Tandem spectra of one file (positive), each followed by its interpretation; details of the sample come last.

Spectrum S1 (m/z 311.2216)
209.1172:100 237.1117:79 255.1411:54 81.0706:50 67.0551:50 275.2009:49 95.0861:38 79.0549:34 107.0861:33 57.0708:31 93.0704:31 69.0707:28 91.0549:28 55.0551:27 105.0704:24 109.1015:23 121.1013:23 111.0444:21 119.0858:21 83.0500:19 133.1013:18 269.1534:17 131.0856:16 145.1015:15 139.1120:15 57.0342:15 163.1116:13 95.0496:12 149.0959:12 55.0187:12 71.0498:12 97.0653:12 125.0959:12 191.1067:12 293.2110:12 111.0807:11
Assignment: Ion formula C18H31O4+; adduct and structure open. Estimated probability 0.99. CE 27.5.
Peak formulas, by exact mass: 55.0187: C3H3O+ | 55.0551: C4H7+ | 57.0342: C3H5O+ | 57.0708: C4H9+ | 67.0551: C5H7+ | 69.0707: C5H9+ | 71.0498: C4H7O+ | 79.0549: C6H7+ | 81.0706: C6H9+ | 83.0500: C5H7O+ | 91.0549: C7H7+ | 93.0704: C7H9+ | 95.0496: C6H7O+ | 95.0861: C7H11+ | 97.0653: C6H9O+ | 105.0704: C8H9+ | 107.0861: C8H11+ | 109.1015: C8H13+ | 111.0444: C6H7O2+ | 111.0807: C7H11O+ | 119.0858: C9H11+ (C9H20O4 lost) | 121.1013: C9H13+ (C9H18O4 lost) | 125.0959: C8H13O+ (C10H18O3 lost) | 131.0856: C10H11+ (C8H20O4 lost) | 133.1013: C10H13+ (C8H18O4 lost) | 139.1120: C9H15O+ (C9H16O3 lost) | 145.1015: C11H13+ (C7H18O4 lost) | 149.0959: C10H13O+ (C8H18O3 lost) | 163.1116: C11H15O+ (C7H16O3 lost) | 209.1172: C12H17O3+ (C6H14O lost) | 275.2009: C18H27O2+ (2 H2O lost)

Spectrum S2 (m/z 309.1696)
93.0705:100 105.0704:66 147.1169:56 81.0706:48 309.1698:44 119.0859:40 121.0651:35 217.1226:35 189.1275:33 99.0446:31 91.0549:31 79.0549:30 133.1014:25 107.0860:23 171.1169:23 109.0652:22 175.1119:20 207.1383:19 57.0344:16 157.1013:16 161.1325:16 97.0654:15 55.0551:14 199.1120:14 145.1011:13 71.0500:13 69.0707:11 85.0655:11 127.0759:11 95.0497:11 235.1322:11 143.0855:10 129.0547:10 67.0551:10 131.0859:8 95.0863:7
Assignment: Ion formula C17H25O5+; adduct and structure open. Estimated probability 1.00. CE 27.5.
Peak formulas, by exact mass: 55.0551: C4H7+ | 57.0344: C3H5O+ | 67.0551: C5H7+ | 69.0707: C5H9+ | 71.0500: C4H7O+ | 79.0549: C6H7+ | 81.0706: C6H9+ | 85.0655: C5H9O+ | 91.0549: C7H7+ | 93.0705: C7H9+ | 95.0497: C6H7O+ | 95.0863: C7H11+ | 97.0654: C6H9O+ | 99.0446: C5H7O2+ | 105.0704: C8H9+ | 107.0860: C8H11+ | 109.0652: C7H9O+ | 119.0859: C9H11+ (C8H14O5 lost) | 121.0651: C8H9O+ (C9H16O4 lost) | 127.0759: C7H11O2+ (C10H14O3 lost) | 129.0547: C6H9O3+ (C11H16O2 lost) | 131.0859: C10H11+ (C7H14O5 lost) | 133.1014: C10H13+ (C7H12O5 lost) | 143.0855: C11H11+ (C6H14O5 lost) | 145.1011: C11H13+ (C6H12O5 lost) | 147.1169: C11H15+ (C6H10O5 lost) | 157.1013: C12H13+ (C5H12O5 lost) | 161.1325: C12H17+ (C5H8O5 lost) | 171.1169: C13H15+ (C4H10O5 lost) | 175.1119: C12H15O+ (C5H10O4 lost) | 189.1275: C13H17O+ (C4H8O4 lost) | 199.1120: C14H15O+ (C3H10O4 lost) | 207.1383: C13H19O2+ (C4H6O3 lost) | 217.1226: C14H17O2+ (C3H8O3 lost) | 309.1698: C17H25O5+ precursor

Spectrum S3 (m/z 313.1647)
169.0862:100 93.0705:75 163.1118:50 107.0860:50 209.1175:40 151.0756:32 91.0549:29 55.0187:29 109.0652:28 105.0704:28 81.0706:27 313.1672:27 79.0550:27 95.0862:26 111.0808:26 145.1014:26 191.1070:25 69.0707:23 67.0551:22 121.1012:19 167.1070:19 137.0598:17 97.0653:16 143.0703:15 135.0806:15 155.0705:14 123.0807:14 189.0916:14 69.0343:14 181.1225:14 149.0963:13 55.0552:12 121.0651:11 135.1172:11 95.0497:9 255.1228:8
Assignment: Ion C16H25O6+, likely [M+H]+ of C16H24O6; structure open. Estimated probability 0.80. CE 27.5.
Peak formulas, by exact mass: 55.0187: C3H3O+ | 55.0552: C4H7+ | 67.0551: C5H7+ | 69.0343: C4H5O+ | 69.0707: C5H9+ | 79.0550: C6H7+ | 81.0706: C6H9+ | 91.0549: C7H7+ | 93.0705: C7H9+ | 95.0497: C6H7O+ | 95.0862: C7H11+ | 97.0653: C6H9O+ | 105.0704: C8H9+ | 107.0860: C8H11+ | 109.0652: C7H9O+ | 111.0808: C7H11O+ | 121.0651: C8H9O+ (C8H16O5 lost) | 121.1012: C9H13+ (C7H12O6 lost) | 123.0807: C8H11O+ (C8H14O5 lost) | 135.0806: C9H11O+ (C7H14O5 lost) | 135.1172: C10H15+ (C6H10O6 lost) | 137.0598: C8H9O2+ (C8H16O4 lost) | 143.0703: C7H11O3+ (C9H14O3 lost) | 145.1014: C11H13+ (C5H12O6 lost) | 149.0963: C10H13O+ (C6H12O5 lost) | 151.0756: C9H11O2+ (C7H14O4 lost) | 155.0705: C8H11O3+ (C8H14O3 lost) | 163.1118: C11H15O+ (C5H10O5 lost) | 167.1070: C10H15O2+ (C6H10O4 lost) | 169.0862: C9H13O3+ (C7H12O3 lost) | 181.1225: C11H17O2+ (C5H8O4 lost) | 191.1070: C12H15O2+ (C4H10O4 lost) | 209.1175: C12H17O3+ (C4H8O3 lost) | 255.1228: C13H19O5+ (C3H6O lost) | 313.1672: C16H25O6+ precursor

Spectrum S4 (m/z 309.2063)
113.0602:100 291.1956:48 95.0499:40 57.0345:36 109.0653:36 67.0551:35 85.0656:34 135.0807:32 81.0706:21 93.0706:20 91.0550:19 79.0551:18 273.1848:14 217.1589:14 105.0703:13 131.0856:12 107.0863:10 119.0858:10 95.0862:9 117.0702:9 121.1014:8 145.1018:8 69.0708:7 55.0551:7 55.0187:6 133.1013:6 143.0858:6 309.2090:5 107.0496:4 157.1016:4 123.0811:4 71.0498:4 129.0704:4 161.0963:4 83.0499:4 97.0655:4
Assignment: Ion formula C18H29O4+; adduct and structure open. Estimated probability 0.97. CE 27.5.
Chance of each structure for C18H28O4 [M+H]+: 9-L1-PhytoP (LMFA02030005), CCC1=C(C=CC(O)CCCCCCCC(=O)O)CCC1=O, p=0.11 | none of these, p=0.89
Peak formulas, by exact mass: 55.0187: C3H3O+ | 55.0551: C4H7+ | 57.0345: C3H5O+ | 67.0551: C5H7+ | 69.0708: C5H9+ | 79.0551: C6H7+ | 81.0706: C6H9+ | 85.0656: C5H9O+ | 91.0550: C7H7+ | 93.0706: C7H9+ | 95.0499: C6H7O+ | 95.0862: C7H11+ | 105.0703: C8H9+ | 107.0496: C7H7O+ | 107.0863: C8H11+ | 109.0653: C7H9O+ | 113.0602: C6H9O2+ (C12H20O2 lost) | 117.0702: C9H9+ (C9H20O4 lost) | 119.0858: C9H11+ (C9H18O4 lost) | 121.1014: C9H13+ (C9H16O4 lost) | 123.0811: C8H11O+ (C10H18O3 lost) | 131.0856: C10H11+ (C8H18O4 lost) | 133.1013: C10H13+ (C8H16O4 lost) | 135.0807: C9H11O+ (C9H18O3 lost) | 143.0858: C11H11+ (C7H18O4 lost) | 145.1018: C11H13+ (C7H16O4 lost) | 157.1016: C12H13+ (C6H16O4 lost) | 217.1589: C15H21O+ (C3H8O3 lost) | 273.1848: C18H25O2+ (2 H2O lost) | 291.1956: C18H27O3+ (H2O lost) | 309.2090: C18H29O4+ precursor

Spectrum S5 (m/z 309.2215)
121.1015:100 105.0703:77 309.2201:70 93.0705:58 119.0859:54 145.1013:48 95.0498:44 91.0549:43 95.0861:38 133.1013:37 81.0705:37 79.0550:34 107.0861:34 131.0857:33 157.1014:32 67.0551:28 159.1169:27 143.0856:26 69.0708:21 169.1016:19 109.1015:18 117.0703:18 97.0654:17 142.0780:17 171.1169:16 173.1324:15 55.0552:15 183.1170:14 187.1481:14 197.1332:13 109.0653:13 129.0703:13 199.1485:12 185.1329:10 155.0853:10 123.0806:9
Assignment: No confident match or formula. CE 27.5.

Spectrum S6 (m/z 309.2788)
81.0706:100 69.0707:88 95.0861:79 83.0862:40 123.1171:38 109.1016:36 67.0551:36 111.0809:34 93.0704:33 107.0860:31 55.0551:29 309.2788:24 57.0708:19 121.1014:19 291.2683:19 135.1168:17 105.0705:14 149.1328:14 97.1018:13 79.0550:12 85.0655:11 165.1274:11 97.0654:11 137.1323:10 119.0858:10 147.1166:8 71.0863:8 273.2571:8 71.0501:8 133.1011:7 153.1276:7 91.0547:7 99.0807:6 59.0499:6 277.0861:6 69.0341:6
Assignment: Ion formula C20H37O2+; adduct and structure open. Class: Fatty Acyls. Estimated probability 1.00. CE 27.5.
Peak formulas, by exact mass: 55.0551: C4H7+ | 57.0708: C4H9+ | 59.0499: C3H7O+ | 67.0551: C5H7+ | 69.0341: C4H5O+ | 69.0707: C5H9+ | 71.0501: C4H7O+ | 71.0863: C5H11+ | 79.0550: C6H7+ | 81.0706: C6H9+ | 83.0862: C6H11+ | 85.0655: C5H9O+ | 91.0547: C7H7+ | 93.0704: C7H9+ | 95.0861: C7H11+ | 97.0654: C6H9O+ | 97.1018: C7H13+ | 99.0807: C6H11O+ | 105.0705: C8H9+ | 107.0860: C8H11+ | 109.1016: C8H13+ | 111.0809: C7H11O+ (C13H26O lost) | 119.0858: C9H11+ (C11H26O2 lost) | 121.1014: C9H13+ (C11H24O2 lost) | 123.1171: C9H15+ (C11H22O2 lost) | 133.1011: C10H13+ (C10H24O2 lost) | 135.1168: C10H15+ (C10H22O2 lost) | 137.1323: C10H17+ (C10H20O2 lost) | 147.1166: C11H15+ (C9H22O2 lost) | 149.1328: C11H17+ (C9H20O2 lost) | 153.1276: C10H17O+ (C10H20O lost) | 165.1274: C11H17O+ (C9H20O lost) | 291.2683: C20H35O+ (H2O lost) | 309.2788: C20H37O2+ precursor

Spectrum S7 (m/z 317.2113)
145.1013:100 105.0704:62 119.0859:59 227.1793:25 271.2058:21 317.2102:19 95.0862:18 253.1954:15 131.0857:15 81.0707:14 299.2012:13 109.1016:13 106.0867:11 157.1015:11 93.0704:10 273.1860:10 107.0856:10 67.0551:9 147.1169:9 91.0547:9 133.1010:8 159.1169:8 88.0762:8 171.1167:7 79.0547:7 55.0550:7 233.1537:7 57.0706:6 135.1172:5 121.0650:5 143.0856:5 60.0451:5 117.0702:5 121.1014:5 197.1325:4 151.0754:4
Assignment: Ion formula C20H29O3+; adduct and structure open. Estimated probability 1.00. CE 27.5.
Peak formulas, by exact mass: 55.0550: C4H7+ | 57.0706: C4H9+ | 67.0551: C5H7+ | 79.0547: C6H7+ | 81.0707: C6H9+ | 91.0547: C7H7+ | 93.0704: C7H9+ | 95.0862: C7H11+ | 105.0704: C8H9+ | 107.0856: C8H11+ | 109.1016: C8H13+ | 117.0702: C9H9+ | 119.0859: C9H11+ (C11H18O3 lost) | 121.0650: C8H9O+ (C12H20O2 lost) | 121.1014: C9H13+ (C11H16O3 lost) | 131.0857: C10H11+ (C10H18O3 lost) | 133.1010: C10H13+ (C10H16O3 lost) | 135.1172: C10H15+ (C10H14O3 lost) | 143.0856: C11H11+ (C9H18O3 lost) | 145.1013: C11H13+ (C9H16O3 lost) | 147.1169: C11H15+ (C9H14O3 lost) | 151.0754: C9H11O2+ (C11H18O lost) | 157.1015: C12H13+ (C8H16O3 lost) | 159.1169: C12H15+ (C8H14O3 lost) | 171.1167: C13H15+ (C7H14O3 lost) | 197.1325: C15H17+ (C5H12O3 lost) | 227.1793: C17H23+ (C3H6O3 lost) | 233.1537: C15H21O2+ (C5H8O lost) | 253.1954: C19H25+ (CH2O2 + H2O lost) | 271.2058: C19H27O+ (CH2O2 lost) | 273.1860: C18H25O2+ (C2H4O lost) | 299.2012: C20H27O2+ (H2O lost) | 317.2102: C20H29O3+ precursor

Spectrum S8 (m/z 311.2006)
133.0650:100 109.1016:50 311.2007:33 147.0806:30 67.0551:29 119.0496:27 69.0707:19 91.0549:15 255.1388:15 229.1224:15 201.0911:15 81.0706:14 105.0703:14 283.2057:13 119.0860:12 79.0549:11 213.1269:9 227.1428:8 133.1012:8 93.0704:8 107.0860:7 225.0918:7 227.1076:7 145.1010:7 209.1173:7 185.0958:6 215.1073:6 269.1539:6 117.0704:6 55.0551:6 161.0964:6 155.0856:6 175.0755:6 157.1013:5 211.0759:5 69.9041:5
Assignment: Ion formula C21H27O2+; adduct and structure open. Estimated probability 1.00. CE 27.5.
Peak formulas, by exact mass: 55.0551: C4H7+ | 67.0551: C5H7+ | 69.0707: C5H9+ | 79.0549: C6H7+ | 81.0706: C6H9+ | 91.0549: C7H7+ | 93.0704: C7H9+ | 105.0703: C8H9+ | 107.0860: C8H11+ | 109.1016: C8H13+ | 117.0704: C9H9+ (C12H18O2 lost) | 119.0496: C8H7O+ (C13H20O lost) | 119.0860: C9H11+ (C12H16O2 lost) | 133.0650: C9H9O+ (C12H18O lost) | 133.1012: C10H13+ (C11H14O2 lost) | 145.1010: C11H13+ (C10H14O2 lost) | 147.0806: C10H11O+ (C11H16O lost) | 155.0856: C12H11+ (C9H16O2 lost) | 157.1013: C12H13+ (C9H14O2 lost) | 161.0964: C11H13O+ (C10H14O lost) | 175.0755: C11H11O2+ (C10H16 lost) | 185.0958: C13H13O+ (C8H14O lost) | 201.0911: C13H13O2+ (C8H14 lost) | 211.0759: C14H11O2+ (C7H16 lost) | 215.1073: C14H15O2+ (C7H12 lost) | 225.0918: C15H13O2+ (C6H14 lost) | 227.1076: C15H15O2+ (C6H12 lost) | 227.1428: C16H19O+ (C5H8O lost) | 229.1224: C15H17O2+ (C6H10 lost) | 255.1388: C17H19O2+ (C4H8 lost) | 269.1539: C18H21O2+ (C3H6 lost) | 283.2057: C20H27O+ (CO lost) | 311.2007: C21H27O2+ precursor

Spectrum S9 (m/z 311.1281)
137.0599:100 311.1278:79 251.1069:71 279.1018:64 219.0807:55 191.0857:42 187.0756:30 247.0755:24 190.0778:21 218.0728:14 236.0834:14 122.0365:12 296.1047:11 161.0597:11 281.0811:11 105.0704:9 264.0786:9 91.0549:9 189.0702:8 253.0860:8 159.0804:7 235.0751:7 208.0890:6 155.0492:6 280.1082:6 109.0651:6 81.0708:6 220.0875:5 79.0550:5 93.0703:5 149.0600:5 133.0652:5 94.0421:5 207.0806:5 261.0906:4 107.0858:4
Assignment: Ion formula C19H19O4+; adduct and structure open. Estimated probability 0.99. CE 27.5.
Peak formulas, by exact mass: 79.0550: C6H7+ | 81.0708: C6H9+ | 91.0549: C7H7+ | 93.0703: C7H9+ | 105.0704: C8H9+ | 109.0651: C7H9O+ | 122.0365: C7H6O2+• | 133.0652: C9H9O+ (C10H10O3 lost) | 137.0599: C8H9O2+ (C11H10O2 lost) | 149.0600: C9H9O2+ (C10H10O2 lost) | 155.0492: C11H7O+ (C8H12O3 lost) | 159.0804: C11H11O+ (C8H8O3 lost) | 161.0597: C10H9O2+ (C9H10O2 lost) | 187.0756: C12H11O2+ (C7H8O2 lost) | 189.0702: C15H9+ (C4H10O4 lost) | 190.0778: C15H10+• | 191.0857: C15H11+ (C4H8O4 lost) | 207.0806: C15H11O+ (C4H8O3 lost) | 218.0728: C16H10O+• | 219.0807: C16H11O+ (C3H8O3 lost) | 235.0751: C16H11O2+ (C3H8O2 lost) | 236.0834: C16H12O2+• | 247.0755: C17H11O2+ (C2H8O2 lost) | 251.1069: C17H15O2+ (C2H4O2 lost) | 253.0860: C16H13O3+ (C3H6O lost) | 279.1018: C18H15O3+ (CH4O lost) | 281.0811: C17H13O4+ (C2H6 lost) | 296.1047: C18H16O4+• | 311.1278: C19H19O4+ precursor

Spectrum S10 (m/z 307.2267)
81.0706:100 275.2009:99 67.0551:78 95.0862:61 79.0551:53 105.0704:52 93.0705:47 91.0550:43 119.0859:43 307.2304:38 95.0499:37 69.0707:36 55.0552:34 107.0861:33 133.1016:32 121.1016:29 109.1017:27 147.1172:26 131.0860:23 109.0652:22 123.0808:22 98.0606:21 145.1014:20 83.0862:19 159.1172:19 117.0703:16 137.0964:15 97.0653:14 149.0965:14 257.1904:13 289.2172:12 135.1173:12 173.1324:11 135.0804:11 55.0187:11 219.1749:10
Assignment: Ion formula C19H31O3+; adduct and structure open. Estimated probability 1.00. CE 27.5.
Chance of each structure for C19H30O3 [M+H]+: CCC=CCC1C(=O)C=CC1CCCCCCCC(=O)OC, p=0.10 | none of these, p=0.90
Peak formulas, by exact mass: 55.0187: C3H3O+ | 55.0552: C4H7+ | 67.0551: C5H7+ | 69.0707: C5H9+ | 79.0551: C6H7+ | 81.0706: C6H9+ | 83.0862: C6H11+ | 91.0550: C7H7+ | 93.0705: C7H9+ | 95.0499: C6H7O+ | 95.0862: C7H11+ | 97.0653: C6H9O+ | 105.0704: C8H9+ | 107.0861: C8H11+ | 109.0652: C7H9O+ (C12H22O2 lost) | 109.1017: C8H13+ (C11H18O3 lost) | 117.0703: C9H9+ (C10H22O3 lost) | 119.0859: C9H11+ (C10H20O3 lost) | 121.1016: C9H13+ (C10H18O3 lost) | 123.0808: C8H11O+ (C11H20O2 lost) | 131.0860: C10H11+ (C9H20O3 lost) | 133.1016: C10H13+ (C9H18O3 lost) | 135.0804: C9H11O+ (C10H20O2 lost) | 135.1173: C10H15+ (C9H16O3 lost) | 137.0964: C9H13O+ (C10H18O2 lost) | 145.1014: C11H13+ (C8H18O3 lost) | 147.1172: C11H15+ (C8H16O3 lost) | 149.0965: C10H13O+ (C9H18O2 lost) | 159.1172: C12H15+ (C7H16O3 lost) | 173.1324: C13H17+ (C6H14O3 lost) | 219.1749: C15H23O+ (C4H8O2 lost) | 257.1904: C18H25O+ (CH6O2 lost) | 275.2009: C18H27O2+ (CH4O lost) | 289.2172: C19H29O2+ (H2O lost) | 307.2304: C19H31O3+ precursor

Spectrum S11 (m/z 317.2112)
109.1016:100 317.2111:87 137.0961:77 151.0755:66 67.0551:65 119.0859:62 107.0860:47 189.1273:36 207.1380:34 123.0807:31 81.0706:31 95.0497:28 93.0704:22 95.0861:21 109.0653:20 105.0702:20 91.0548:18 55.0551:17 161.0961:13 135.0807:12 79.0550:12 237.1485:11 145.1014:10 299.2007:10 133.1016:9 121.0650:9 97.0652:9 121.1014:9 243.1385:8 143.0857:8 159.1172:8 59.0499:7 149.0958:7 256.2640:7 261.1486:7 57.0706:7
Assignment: Ion C20H29O3+, likely [M+H]+ of C20H28O3; structure open. Estimated probability 0.78. CE 27.5.
Chance of each structure for C20H28O3 [M+H]+: hydroxyretinoate, CC(C=CC1=C(C)C(O)CCC1(C)C)=CC=CC(C)=CC(=O)O, p=0.18 | CC(C=CC1=C(C)C(=O)C(O)CC1(C)C)=CC=CC(C)=CCO, p=0.07 | CC(C=CC=C(C)C=CC(=O)C1(C)CC(O)CC1(C)C)=CC=O, p=0.05 | CC(C=CC=C(C)C=CC12OC1(C)CC(O)CC2(C)C)=CC=O (in silico), p=0.03 | none of these, p=0.67
Peak formulas, by exact mass: 55.0551: C4H7+ | 57.0706: C4H9+ | 59.0499: C3H7O+ | 67.0551: C5H7+ | 79.0550: C6H7+ | 81.0706: C6H9+ | 91.0548: C7H7+ | 93.0704: C7H9+ | 95.0497: C6H7O+ | 95.0861: C7H11+ | 97.0652: C6H9O+ | 105.0702: C8H9+ | 107.0860: C8H11+ | 109.0653: C7H9O+ | 109.1016: C8H13+ | 119.0859: C9H11+ (C11H18O3 lost) | 121.0650: C8H9O+ (C12H20O2 lost) | 121.1014: C9H13+ (C11H16O3 lost) | 123.0807: C8H11O+ (C12H18O2 lost) | 133.1016: C10H13+ (C10H16O3 lost) | 135.0807: C9H11O+ (C11H18O2 lost) | 137.0961: C9H13O+ (C11H16O2 lost) | 143.0857: C11H11+ (C9H18O3 lost) | 145.1014: C11H13+ (C9H16O3 lost) | 149.0958: C10H13O+ (C10H16O2 lost) | 151.0755: C9H11O2+ (C11H18O lost) | 159.1172: C12H15+ (C8H14O3 lost) | 161.0961: C11H13O+ (C9H16O2 lost) | 189.1273: C13H17O+ (C7H12O2 lost) | 207.1380: C13H19O2+ (C7H10O lost) | 237.1485: C14H21O3+ (C6H8 lost) | 243.1385: C16H19O2+ (C4H10O lost) | 261.1486: C16H21O3+ (C4H8 lost) | 299.2007: C20H27O2+ (H2O lost) | 317.2111: C20H29O3+ precursor

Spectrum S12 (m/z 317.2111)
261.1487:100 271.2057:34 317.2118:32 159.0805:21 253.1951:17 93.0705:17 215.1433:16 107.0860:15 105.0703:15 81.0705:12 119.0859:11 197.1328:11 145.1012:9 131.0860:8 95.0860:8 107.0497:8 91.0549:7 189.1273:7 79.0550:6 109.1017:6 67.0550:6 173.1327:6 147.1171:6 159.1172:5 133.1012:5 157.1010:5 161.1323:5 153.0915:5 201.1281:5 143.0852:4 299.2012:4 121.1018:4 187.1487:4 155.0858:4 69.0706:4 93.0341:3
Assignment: Ion formula C20H29O3+; adduct and structure open. Estimated probability 1.00. CE 27.5.
Peak formulas, by exact mass: 67.0550: C5H7+ | 79.0550: C6H7+ | 81.0705: C6H9+ | 91.0549: C7H7+ | 93.0705: C7H9+ | 95.0860: C7H11+ | 105.0703: C8H9+ | 107.0497: C7H7O+ | 107.0860: C8H11+ | 109.1017: C8H13+ | 119.0859: C9H11+ (C11H18O3 lost) | 121.1018: C9H13+ (C11H16O3 lost) | 131.0860: C10H11+ (C10H18O3 lost) | 133.1012: C10H13+ (C10H16O3 lost) | 143.0852: C11H11+ (C9H18O3 lost) | 145.1012: C11H13+ (C9H16O3 lost) | 147.1171: C11H15+ (C9H14O3 lost) | 153.0915: C9H13O2+ (C11H16O lost) | 157.1010: C12H13+ (C8H16O3 lost) | 159.0805: C11H11O+ (C9H18O2 lost) | 159.1172: C12H15+ (C8H14O3 lost) | 161.1323: C12H17+ (C8H12O3 lost) | 173.1327: C13H17+ (C7H12O3 lost) | 187.1487: C14H19+ (C6H10O3 lost) | 189.1273: C13H17O+ (C7H12O2 lost) | 197.1328: C15H17+ (C5H12O3 lost) | 201.1281: C14H17O+ (C6H12O2 lost) | 215.1433: C15H19O+ (C5H10O2 lost) | 253.1951: C19H25+ (CH2O2 + H2O lost) | 261.1487: C16H21O3+ (C4H8 lost) | 271.2057: C19H27O+ (CH2O2 lost) | 299.2012: C20H27O2+ (H2O lost) | 317.2118: C20H29O3+ precursor

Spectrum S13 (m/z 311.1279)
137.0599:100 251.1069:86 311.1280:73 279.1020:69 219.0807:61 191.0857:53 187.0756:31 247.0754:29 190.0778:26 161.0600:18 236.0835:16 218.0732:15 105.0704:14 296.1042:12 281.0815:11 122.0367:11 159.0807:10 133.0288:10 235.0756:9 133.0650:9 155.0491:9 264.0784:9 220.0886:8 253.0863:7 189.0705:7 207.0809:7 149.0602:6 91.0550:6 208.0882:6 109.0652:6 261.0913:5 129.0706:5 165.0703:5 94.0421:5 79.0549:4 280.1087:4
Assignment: Ion formula C19H19O4+; adduct and structure open. Estimated probability 1.00. CE 27.5.
Peak formulas, by exact mass: 79.0549: C6H7+ | 91.0550: C7H7+ | 105.0704: C8H9+ | 109.0652: C7H9O+ | 122.0367: C7H6O2+• | 129.0706: C10H9+ (C9H10O4 lost) | 133.0288: C8H5O2+ (C11H14O2 lost) | 133.0650: C9H9O+ (C10H10O3 lost) | 137.0599: C8H9O2+ (C11H10O2 lost) | 149.0602: C9H9O2+ (C10H10O2 lost) | 155.0491: C11H7O+ (C8H12O3 lost) | 159.0807: C11H11O+ (C8H8O3 lost) | 161.0600: C10H9O2+ (C9H10O2 lost) | 165.0703: C13H9+ (C6H10O4 lost) | 187.0756: C12H11O2+ (C7H8O2 lost) | 189.0705: C15H9+ (C4H10O4 lost) | 190.0778: C15H10+• | 191.0857: C15H11+ (C4H8O4 lost) | 207.0809: C15H11O+ (C4H8O3 lost) | 218.0732: C16H10O+• | 219.0807: C16H11O+ (C3H8O3 lost) | 235.0756: C16H11O2+ (C3H8O2 lost) | 236.0835: C16H12O2+• | 247.0754: C17H11O2+ (C2H8O2 lost) | 251.1069: C17H15O2+ (C2H4O2 lost) | 253.0863: C16H13O3+ (C3H6O lost) | 261.0913: C18H13O2+ (CH6O2 lost) | 279.1020: C18H15O3+ (CH4O lost) | 281.0815: C17H13O4+ (C2H6 lost) | 296.1042: C18H16O4+• | 311.1280: C19H19O4+ precursor

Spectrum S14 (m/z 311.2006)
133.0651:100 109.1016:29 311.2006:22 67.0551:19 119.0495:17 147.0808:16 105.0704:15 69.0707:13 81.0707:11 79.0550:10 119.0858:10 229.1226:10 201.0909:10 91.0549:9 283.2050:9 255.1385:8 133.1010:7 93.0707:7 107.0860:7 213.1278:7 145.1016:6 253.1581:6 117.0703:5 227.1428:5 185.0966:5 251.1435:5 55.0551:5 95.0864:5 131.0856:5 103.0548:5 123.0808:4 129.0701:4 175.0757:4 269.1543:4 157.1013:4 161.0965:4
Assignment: Ion formula C21H27O2+; adduct and structure open. Estimated probability 1.00. CE 27.5.
Peak formulas, by exact mass: 55.0551: C4H7+ | 67.0551: C5H7+ | 69.0707: C5H9+ | 79.0550: C6H7+ | 81.0707: C6H9+ | 91.0549: C7H7+ | 93.0707: C7H9+ | 95.0864: C7H11+ | 103.0548: C8H7+ | 105.0704: C8H9+ | 107.0860: C8H11+ | 109.1016: C8H13+ | 117.0703: C9H9+ (C12H18O2 lost) | 119.0495: C8H7O+ (C13H20O lost) | 119.0858: C9H11+ (C12H16O2 lost) | 123.0808: C8H11O+ (C13H16O lost) | 129.0701: C10H9+ (C11H18O2 lost) | 131.0856: C10H11+ (C11H16O2 lost) | 133.0651: C9H9O+ (C12H18O lost) | 133.1010: C10H13+ (C11H14O2 lost) | 145.1016: C11H13+ (C10H14O2 lost) | 147.0808: C10H11O+ (C11H16O lost) | 157.1013: C12H13+ (C9H14O2 lost) | 161.0965: C11H13O+ (C10H14O lost) | 175.0757: C11H11O2+ (C10H16 lost) | 185.0966: C13H13O+ (C8H14O lost) | 201.0909: C13H13O2+ (C8H14 lost) | 213.1278: C15H17O+ (C6H10O lost) | 227.1428: C16H19O+ (C5H8O lost) | 229.1226: C15H17O2+ (C6H10 lost) | 251.1435: C18H19O+ (C3H8O lost) | 255.1385: C17H19O2+ (C4H8 lost) | 269.1543: C18H21O2+ (C3H6 lost) | 311.2006: C21H27O2+ precursor

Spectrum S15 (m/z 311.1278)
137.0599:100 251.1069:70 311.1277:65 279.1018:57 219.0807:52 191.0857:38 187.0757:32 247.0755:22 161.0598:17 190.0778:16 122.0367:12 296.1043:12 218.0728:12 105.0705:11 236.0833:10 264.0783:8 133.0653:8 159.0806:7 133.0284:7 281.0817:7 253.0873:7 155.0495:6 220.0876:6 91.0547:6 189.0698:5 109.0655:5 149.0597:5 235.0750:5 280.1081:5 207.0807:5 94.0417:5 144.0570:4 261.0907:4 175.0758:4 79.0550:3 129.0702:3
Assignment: Ion formula C19H19O4+; adduct and structure open. Estimated probability 1.00. CE 27.5.
Peak formulas, by exact mass: 91.0547: C7H7+ | 105.0705: C8H9+ | 109.0655: C7H9O+ | 122.0367: C7H6O2+• | 133.0284: C8H5O2+ (C11H14O2 lost) | 133.0653: C9H9O+ (C10H10O3 lost) | 137.0599: C8H9O2+ (C11H10O2 lost) | 149.0597: C9H9O2+ (C10H10O2 lost) | 155.0495: C11H7O+ (C8H12O3 lost) | 159.0806: C11H11O+ (C8H8O3 lost) | 161.0598: C10H9O2+ (C9H10O2 lost) | 187.0757: C12H11O2+ (C7H8O2 lost) | 189.0698: C15H9+ (C4H10O4 lost) | 190.0778: C15H10+• | 191.0857: C15H11+ (C4H8O4 lost) | 207.0807: C15H11O+ (C4H8O3 lost) | 218.0728: C16H10O+• | 219.0807: C16H11O+ (C3H8O3 lost) | 247.0755: C17H11O2+ (C2H8O2 lost) | 251.1069: C17H15O2+ (C2H4O2 lost) | 253.0873: C16H13O3+ (C3H6O lost) | 279.1018: C18H15O3+ (CH4O lost) | 281.0817: C17H13O4+ (C2H6 lost) | 296.1043: C18H16O4+• | 311.1277: C19H19O4+ precursor

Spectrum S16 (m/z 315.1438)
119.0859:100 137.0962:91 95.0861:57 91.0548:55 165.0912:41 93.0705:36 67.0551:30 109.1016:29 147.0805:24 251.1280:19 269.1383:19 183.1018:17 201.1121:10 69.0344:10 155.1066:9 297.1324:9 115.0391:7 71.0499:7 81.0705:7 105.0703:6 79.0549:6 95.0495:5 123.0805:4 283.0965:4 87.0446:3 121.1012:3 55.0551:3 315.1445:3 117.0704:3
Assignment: Ion formula C15H23O7+; adduct and structure open. Estimated probability 0.98. CE 27.5.
Peak formulas, by exact mass: 67.0551: C5H7+ | 69.0344: C4H5O+ | 71.0499: C4H7O+ | 79.0549: C6H7+ | 81.0705: C6H9+ | 91.0548: C7H7+ | 93.0705: C7H9+ | 95.0495: C6H7O+ | 95.0861: C7H11+ | 105.0703: C8H9+ | 109.1016: C8H13+ | 115.0391: C5H7O3+ | 119.0859: C9H11+ (C6H12O7 lost) | 123.0805: C8H11O+ (C7H12O6 lost) | 137.0962: C9H13O+ (C6H10O6 lost) | 147.0805: C10H11O+ (C5H12O6 lost) | 155.1066: C9H15O2+ (C6H8O5 lost) | 165.0912: C10H13O2+ (C5H10O5 lost) | 183.1018: C10H15O3+ (C5H8O4 lost) | 201.1121: C10H17O4+ (C5H6O3 lost) | 251.1280: C14H19O4+ (CH2O2 + H2O lost) | 269.1383: C14H21O5+ (CH2O2 lost) | 315.1445: C15H23O7+ precursor

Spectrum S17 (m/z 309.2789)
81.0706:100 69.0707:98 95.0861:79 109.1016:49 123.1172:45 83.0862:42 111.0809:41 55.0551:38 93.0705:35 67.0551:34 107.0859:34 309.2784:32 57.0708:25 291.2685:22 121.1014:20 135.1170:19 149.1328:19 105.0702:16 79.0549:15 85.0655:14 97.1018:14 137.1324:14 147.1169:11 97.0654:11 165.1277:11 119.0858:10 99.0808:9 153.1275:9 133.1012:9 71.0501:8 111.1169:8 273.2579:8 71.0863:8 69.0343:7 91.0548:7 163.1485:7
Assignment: Ion formula C20H37O2+; adduct and structure open. Class: Fatty Acyls. Estimated probability 1.00. CE 27.5.
Peak formulas, by exact mass: 55.0551: C4H7+ | 57.0708: C4H9+ | 67.0551: C5H7+ | 69.0343: C4H5O+ | 69.0707: C5H9+ | 71.0501: C4H7O+ | 71.0863: C5H11+ | 79.0549: C6H7+ | 81.0706: C6H9+ | 83.0862: C6H11+ | 85.0655: C5H9O+ | 91.0548: C7H7+ | 93.0705: C7H9+ | 95.0861: C7H11+ | 97.0654: C6H9O+ | 97.1018: C7H13+ | 99.0808: C6H11O+ | 105.0702: C8H9+ | 107.0859: C8H11+ | 109.1016: C8H13+ | 111.0809: C7H11O+ (C13H26O lost) | 111.1169: C8H15+ (C12H22O2 lost) | 119.0858: C9H11+ (C11H26O2 lost) | 121.1014: C9H13+ (C11H24O2 lost) | 123.1172: C9H15+ (C11H22O2 lost) | 133.1012: C10H13+ (C10H24O2 lost) | 135.1170: C10H15+ (C10H22O2 lost) | 137.1324: C10H17+ (C10H20O2 lost) | 147.1169: C11H15+ (C9H22O2 lost) | 149.1328: C11H17+ (C9H20O2 lost) | 153.1275: C10H17O+ (C10H20O lost) | 163.1485: C12H19+ (C8H18O2 lost) | 165.1277: C11H17O+ (C9H20O lost) | 273.2579: C20H33+ (2 H2O lost) | 291.2685: C20H35O+ (H2O lost) | 309.2784: C20H37O2+ precursor

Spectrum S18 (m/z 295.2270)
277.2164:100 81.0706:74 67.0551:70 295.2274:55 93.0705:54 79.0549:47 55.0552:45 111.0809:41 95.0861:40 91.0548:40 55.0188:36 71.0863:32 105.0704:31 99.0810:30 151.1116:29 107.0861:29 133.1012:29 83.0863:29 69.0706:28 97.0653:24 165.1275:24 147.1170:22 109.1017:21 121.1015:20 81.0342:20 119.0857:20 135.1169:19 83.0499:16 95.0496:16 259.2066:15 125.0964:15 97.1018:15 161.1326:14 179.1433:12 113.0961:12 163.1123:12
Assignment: Ion formula C18H31O3+; adduct and structure open. Estimated probability 1.00. CE 27.5.
Peak formulas, by exact mass: 55.0188: C3H3O+ | 55.0552: C4H7+ | 67.0551: C5H7+ | 69.0706: C5H9+ | 71.0863: C5H11+ | 79.0549: C6H7+ | 81.0342: C5H5O+ | 81.0706: C6H9+ | 83.0499: C5H7O+ | 83.0863: C6H11+ | 91.0548: C7H7+ | 93.0705: C7H9+ | 95.0496: C6H7O+ | 95.0861: C7H11+ | 97.0653: C6H9O+ (C12H22O2 lost) | 97.1018: C7H13+ (C11H18O3 lost) | 99.0810: C6H11O+ (C12H20O2 lost) | 105.0704: C8H9+ (C10H22O3 lost) | 107.0861: C8H11+ (C10H20O3 lost) | 109.1017: C8H13+ (C10H18O3 lost) | 111.0809: C7H11O+ (C11H20O2 lost) | 113.0961: C7H13O+ (C11H18O2 lost) | 119.0857: C9H11+ (C9H20O3 lost) | 121.1015: C9H13+ (C9H18O3 lost) | 125.0964: C8H13O+ (C10H18O2 lost) | 133.1012: C10H13+ (C8H18O3 lost) | 135.1169: C10H15+ (C8H16O3 lost) | 147.1170: C11H15+ (C7H16O3 lost) | 151.1116: C10H15O+ (C8H16O2 lost) | 161.1326: C12H17+ (C6H14O3 lost) | 163.1123: C11H15O+ (C7H16O2 lost) | 165.1275: C11H17O+ (C7H14O2 lost) | 179.1433: C12H19O+ (C6H12O2 lost) | 259.2066: C18H27O+ (2 H2O lost) | 277.2164: C18H29O2+ (H2O lost) | 295.2274: C18H31O3+ precursor

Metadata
Study organism: Helianthus annuus
MS platform: Q Exactive
Data set: Reference metabolome of Helianthus annuus, several tissues, redundant spectra removed
